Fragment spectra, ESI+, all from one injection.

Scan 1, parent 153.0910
57.034:49[C3H5O+] 59.049:38[C3H7O+] 60.053:40 69.034:100[C4H5O+] 84.960:36 93.070:65[C7H9+] 95.049:33[C6H7O+] 99.044:37[C5H7O2+] 107.085:45[C8H11+] 109.065:69[C7H9O+] 111.023:30 111.080:45[C7H11O+] 135.080:41[C9H11O+] 153.091:50[precursor]
Best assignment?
The ion is C9H13O2+. RT 6.3 min.

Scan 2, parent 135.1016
57.034:6[C3H5O+] 59.049:100[C3H7O+] 69.034:6[C4H5O+] 73.028:3 79.054:6 84.960:17 84.962:3 88.058:61 91.054:3 93.070:5 102.970:4 107.049:3 107.086:9 135.100:4[precursor]
Best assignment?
C6H15O3+; most likely C6H14O3 as [M+H]+. No structure assigned. RT 6.4 min.
Candidates for C6H14O3 [M+H]+, with the chance of each: 30% Diglyme, COCCOCCOC; 6% poly(propylene glycol) macromolecule, CC(O)COC(C)CO; 5% 1,1'-oxydi-2-propanol, CC(O)COCC(C)O; 4% 2-(1-hydroxypropan-2-yloxy)propan-1-ol, CC(CO)OC(C)CO; 55% other

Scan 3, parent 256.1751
89.060:100[C4H9O2+ from *CCOCCO] 107.070:3 133.086:63[C6H13O3+ from *CCOCCOCCO] 151.096:6[C6H15O4+ from *OCCOCCOCCO] 177.112:12[C8H17O4+ from *CCOCCOCCOCCO] 195.123:4[C8H19O5+ from *OCCOCCOCCOCCO] 239.149:89[C10H23O6+]
What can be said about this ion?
Best structure, with high confidence: pentaethylene glycol, OCCOCCOCCOCCOCCO (C10H22O6, [M+NH4]+). Class: Organooxygen compounds. RT 6.4 min.
Candidates for C10H22O6 [M+NH4]+, with the chance of each: 91% pentaethylene glycol, OCCOCCOCCOCCOCCO; 9% other

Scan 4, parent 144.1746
60.081:5[C3H10N+] 71.049:1 81.070:1 84.044:2 84.081:1 84.960:1 88.076:1 98.060:3 100.112:2[C6H14N+] 102.091:1 102.128:26[C6H16N+] 103.054:1 116.972:1 144.175:100[precursor]
Best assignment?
C9H22N+; most likely C9H21N as [M+H]+. No structure assigned. Class: Organonitrogen compounds. RT 6.4 min.
Candidates for C9H21N [M+H]+, with the chance of each: 43% Tripropylamine, CCCN(CCC)CCC; 4% Triisopropylamine, CC(C)N(C(C)C)C(C)C; 53% other

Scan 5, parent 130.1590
84.044:10 86.096:2 88.112:73[C5H14N+] 130.159:100[precursor]
Identity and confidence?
The ion is C8H20N+. Class: Organonitrogen compounds. RT 6.3 min.

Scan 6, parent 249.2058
57.070:11[C4H9+] 59.049:100[C3H7O+] 115.112:8[C7H15O+] 117.091:4 161.096:3 173.153:4
Identity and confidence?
C13H29O4+; most likely C13H28O4 as [M+H]+. No structure assigned. Class: Organooxygen compounds. RT 6.2 min.
Candidates for C13H28O4 [M+H]+, with the chance of each: 11% Tri(propylene glycol) butyl ether, CCCCOCC(C)OCC(C)OCC(C)O; 4% 2-[2-(2-butoxypropoxy)propoxy]propan-1-ol, CCCCOC(C)COC(C)COC(C)CO; 3% 3-[3-(3-butoxypropoxy)propoxy]propan-1-ol, CCCCOCCCOCCCOCCCO; 82% other

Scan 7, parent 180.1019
55.935:7 59.049:77[C3H7O+] 89.060:37 90.948:15 103.075:100[C5H11O2+] 105.935:7 105.963:6 108.958:7 125.961:9 133.086:11 149.961:9 159.013:6 165.112:44 167.972:4
Identity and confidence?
The ion is C10H14NO2+. RT 6.3 min.

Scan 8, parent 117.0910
56.965:4 57.034:8[C3H5O+] 59.049:100[C3H7O+] 69.034:4[C4H5O+] 71.049:8[C4H7O+] 71.069:7 72.044:7 74.060:3 74.096:9 84.960:59 85.048:3 100.076:4 102.971:13 107.966:3
Identity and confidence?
The ion is C6H13O2+. RT 6.3 min.

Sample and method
Instrument: Q Exactive HF
Run type: pooled QC
Method: reverse phase, positive mode, data dependent acquisition, Q Exactive HF
Study: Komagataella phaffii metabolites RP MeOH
